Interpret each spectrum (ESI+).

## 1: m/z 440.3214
57.034 10 C3H5O+
59.050 100 C3H7O+
97.065 11 C6H9O+
115.076 66 C6H11O2+
117.091 39 C6H13O2+
175.133 16 C9H19O3+
207.092 10
224.128 16 C12H18NO3+
231.159 4 C12H23O4+
233.175 4 C12H25O4+
Assignment: C21H46NO8+; most likely C21H42O8 as [M+NH4]+. No structure assigned. RT = 3.8 min.
Chance of each structure for C21H42O8 [M+NH4]+: CC(O)COC(C)COC(C)COC(C)COC(C)COC(C)COCC1CO1 (in silico) (10%) | CC(=O)COC(C)COC(C)COC(C)COC(C)COC(C)COC(C)CO (in silico) (3%) | something else (87%)

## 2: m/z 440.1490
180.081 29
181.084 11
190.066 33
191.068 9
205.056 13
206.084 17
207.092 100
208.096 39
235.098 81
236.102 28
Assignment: Not annotated. RT = 4.3 min

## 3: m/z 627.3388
126.092 11 C7H12NO+
150.091 43 C9H12NO+
166.087 15 C9H12NO2+
168.102 48 C9H14NO2+
231.149 14 C14H19N2O+
273.160 19 C16H21N2O2+
275.175 16 C16H23N2O2+
291.170 100 C16H23N2O3+
292.174 23
293.186 25 C16H25N2O3+
Assignment: The ion is C33H47N4O8+. Likely class: Tetrapyrroles and derivatives. RT = 3.7 min

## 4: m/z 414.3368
84.081 9 C5H10N+
90.977 5
101.060 7 C5H9O2+
107.049 6 C7H7O+
112.076 46 C6H10NO+
118.022 4
119.086 7 C9H11+
190.794 5
290.140 5
414.337 100 C27H44NO2+ precursor
Assignment: The ion is C27H44NO2+. Likely class: Steroids and steroid derivatives. RT = 3.6 min.
Chance of each structure for C27H43NO2 [M+H]+: CC(C)CCCC(C)C1CCC2C3CC(=O)C4=CC(=NO)CCC4(C)C3CCC12C (16%) | something else (84%)

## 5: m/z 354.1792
59.050 13 C3H7O+
91.889 7
126.092 7 C7H12NO+
138.092 7 C8H12NO+
150.055 12 C8H8NO2+
152.071 22 C8H10NO2+
289.155 28 C16H21N2O3+ loss of C2H4NNa
290.158 9
307.165 15 C17H22N3NaO+•
354.179 100 C18H25N3NaO3+ precursor
Assignment: C18H25N3NaO3+; most likely C18H25N3O3 as [M+Na]+. No structure assigned. This ion alone may not settle the call. RT = 3.1 min

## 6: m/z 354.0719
110.060 58 C6H8NO+
126.055 48 C6H8NO2+ (*c1[nH]ccc(=O)c1OC)
138.055 100
139.059 8
156.066 16
170.027 63 C7H8NO2S+ (*SCc1[nH]ccc(=O)c1OC)
171.031 5
185.053 22 C8H7F2N2O+ (*c1nc2ccc(OC(F)F)cc2[nH]1)
321.092 10
354.072 75 C15H14F2N3O3S+ precursor
Assignment: Level 2: 4'-O-Demethyl pantoprazole sulfide | C15H13F2N3O3S | [M+H]+ | COc1c(CSc2nc3ccc(OC(F)F)cc3[nH]2)[nH]ccc1=O. RT = 3.2 min

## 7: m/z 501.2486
59.050 18 C3H7O+
67.055 11 C5H7+
71.013 9 C3H3O2+
95.013 8 C5H3O2+
95.049 100 C6H7O+
159.081 9 C11H11O+
169.102 8 C13H13+
183.117 13 C14H15+
307.206 12 C22H27O+
353.211 12 C23H29O3+
Assignment: The ion is C28H37O8+. RT = 3.9 min

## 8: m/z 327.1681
57.034 3 C3H5O+
59.050 43 C3H7O+
60.053 3
81.070 3 C6H9+
89.060 2
117.091 14 C6H13O2+
175.133 4 C9H19O3+
202.085 9 C10H13NNaO2+
309.227 7
327.168 100 C17H24N2NaO3+ precursor
Assignment: The ion is C17H24N2NaO3+. This ion alone may not settle the call. RT = 3.1 min

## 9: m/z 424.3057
59.050 59 C3H7O+
90.977 41
220.935 21
325.252 24 C23H33O+ loss of CH9NO4
335.237 26 C24H31O+ loss of H11NO4
353.247 100 C24H33O2+ loss of H9NO3
354.251 30
371.258 84 C24H35O3+ loss of 2 H2O + NH3
372.262 18
389.268 36
Assignment: C24H42NO5+; most likely C24H38O5 as [M+NH4]+. No structure assigned. Likely class: Steroids and steroid derivatives. RT = 3.7 min.
Chance of each structure for C24H38O5 [M+NH4]+: 3-alpha-7-beta-12-keto, CC(CCC(=O)O)C1CCC2C3C(O)CC4CC(O)CCC4(C)C3CC(=O)C12C (35%) | 7-Ketodeoxycholic acid, CC(CCC(=O)O)C1CCC2C3C(=O)CC4CC(O)CCC4(C)C3CC(O)C12C (10%) | 3beta,7alpha,12alpha-Trihydroxychol-5-en-24-oic Acid, CC(CCC(=O)O)C1CCC2C3C(O)C=C4CC(O)CCC4(C)C3CC(O)C12C (5%) | something else (50%)

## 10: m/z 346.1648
103.039 55 C4H7O3+
168.081 33 C12H10N+
238.123 45 C16H16NO+
250.123 35 C17H16NO+ loss of C2H8O4
256.133 79 C16H18NO2+ loss of C3H6O3
268.133 97 C17H18NO2+ loss of C2H6O3
269.137 23
286.144 100 C17H20NO3+ loss of C2H4O2
292.133 39 C19H18NO2+ loss of 3 H2O
346.165 71 C19H24NO5+ precursor
Assignment: C19H24NO5+; most likely C19H23NO5 as [M+H]+. No structure assigned. RT = 3.4 min

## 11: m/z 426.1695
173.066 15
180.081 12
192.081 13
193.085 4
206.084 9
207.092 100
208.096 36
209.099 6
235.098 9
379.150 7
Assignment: No annotation. RT = 3.9 min

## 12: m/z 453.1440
153.070 2
178.078 5
180.081 11 C13H10N+
190.066 11 C14H8N+
206.084 5
207.092 100 C14H11N2+
208.096 13
219.053 7 C8H12ClN2O3+
235.098 33 C14H11N4+
236.102 4
Assignment: The ion is C22H22ClN6O3+. RT = 3.5 min

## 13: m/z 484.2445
55.055 5 C4H7+
83.086 11 C6H11+
91.889 6
126.092 7 C7H12NO+
152.071 6 C8H10NO2+
271.145 6 C16H19N2O2+
331.166 39 C18H23N2O4+
359.160 100 C19H23N2O5+
360.164 16
361.165 5
Assignment: The ion is C26H34N3O6+. Likely class: Tetrapyrroles and derivatives. RT = 3.6 min

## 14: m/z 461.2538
59.050 18 C3H7O+
81.034 17 C5H5O+
95.049 100 C6H7O+
99.044 12 C5H7O2+
119.086 12 C9H11+
159.081 11 C11H11O+
185.096 12 C13H13O+
379.228 11 C25H31O3+ loss of CH6O4
389.212 27 C26H29O3+ loss of H8O4
407.222 32 C26H31O4+ loss of 3 H2O
Assignment: The ion is C26H37O7+. RT = 3.9 min

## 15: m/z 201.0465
95.086 7
123.117 12
128.144 6
131.975 19
165.070 24 C13H9+ loss of HCl
166.078 89 C13H10+•
167.081 11
167.143 8
183.081 12
201.047 100 C13H10Cl+ precursor
Assignment: The ion is C13H10Cl+. RT = 3.8 min.
Chance of each structure for C13H11ClO [M+H-H2O]+: 4-Chlorobenzhydrol, OC(c1ccccc1)c1ccc(Cl)cc1 (30%) | (2-chlorophenyl)(phenyl)methanol, OC(c1ccccc1)c1ccccc1Cl (16%) | (3-chlorophenyl)-phenylmethanol, OC(c1ccccc1)c1cccc(Cl)c1 (4%) | something else (50%)

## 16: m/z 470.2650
83.086 17 C6H11+
110.072 23 C5H8N3+
126.092 20 C7H12NO+
156.077 15 C6H10N3O2+
166.086 19 C9H12NO2+
180.102 27 C10H14NO2+
301.155 44 C17H21N2O3+
345.181 100 C19H25N2O4+
346.184 26
470.265 54 C26H36N3O5+ precursor
Assignment: The ion is C26H36N3O5+. May be an in-source fragment. RT = 3.3 min

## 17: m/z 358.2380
54.034 16 C3H4N+
72.081 25 C4H10N+ (*N(CC)CC)
82.065 16 C5H8N+
96.081 12 C6H10N+
97.029 22 C5H5O2+
105.034 24 C7H5O+
124.112 31 C8H14N+ (*CC#CCN(CC)CC)
142.123 42 C8H16NO+ (*OCC#CCN(CC)CC)
340.228 14 C22H30NO2+ loss of H2O
358.238 100 C22H32NO3+ precursor
Assignment: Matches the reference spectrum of oxybutynin. Formula C22H31NO3, ion [M+H]+, structure CCN(CC)CC#CCOC(=O)C(O)(c1ccccc1)C1CCCCC1. Class: Benzenoids / Benzene and substituted derivatives. RT = 3.9 min

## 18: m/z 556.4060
57.034 12 C3H5O+
59.050 100 C3H7O+
60.053 4
97.065 6 C6H9O+
101.096 3
115.076 33 C6H11O2+
117.091 27 C6H13O2+
118.095 3
175.133 8 C9H19O3+
233.175 2
Assignment: C27H58NO10+; most likely C27H54O10 as [M+NH4]+. No structure assigned. Likely class: Organooxygen compounds. RT = 4.4 min.
Chance of each structure for C27H54O10 [M+NH4]+: CC(O)COC(C)COC(C)COC(C)COC(C)COC(C)COC(C)COC(C)COCC1CO1 (in silico) (11%) | CC(CO)OCC(C)OCC(C)OCC(C)OCC(C)OCC(C)OCC(C)OCC(C)OCC1CO1 (in silico) (3%) | something else (86%)

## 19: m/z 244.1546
99.044 25 C5H7O2+
120.081 25
121.102 51 C9H13+
123.081 25 C8H11O+
163.112 100 C11H15O+ loss of CH7NO3
181.098 25
181.123 50 C11H17O2+ loss of CH5NO2
191.107 93 C12H15O2+ loss of 2 H2O + NH3
209.118 44 C12H17O3+ loss of H2O + NH3
227.128 68 C12H19O4+ loss of NH3
Assignment: The ion is C12H22NO4+. RT = 3.6 min

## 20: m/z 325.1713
58.066 4 C3H8N+ dimethyliminium
109.045 57 C7H6F+ fluorobenzyl
110.048 5
116.050 8 C8H6N+
166.065 3 C12H8N+
234.072 6
262.103 26 C18H13FN+ loss of C2H9NO
263.106 6
280.113 3 C18H15FNO+ loss of C2H7N
325.171 100 C20H22FN2O+ precursor
Assignment: C20H21FN2O, seen as [M+H]+. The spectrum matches Citalopram, CN(C)CCCC1(c2ccc(F)cc2)OCc2cc(C#N)ccc21 (MSI level 2). Stereochemistry is not determined. (Benzene and substituted derivatives). RT = 3.4 min
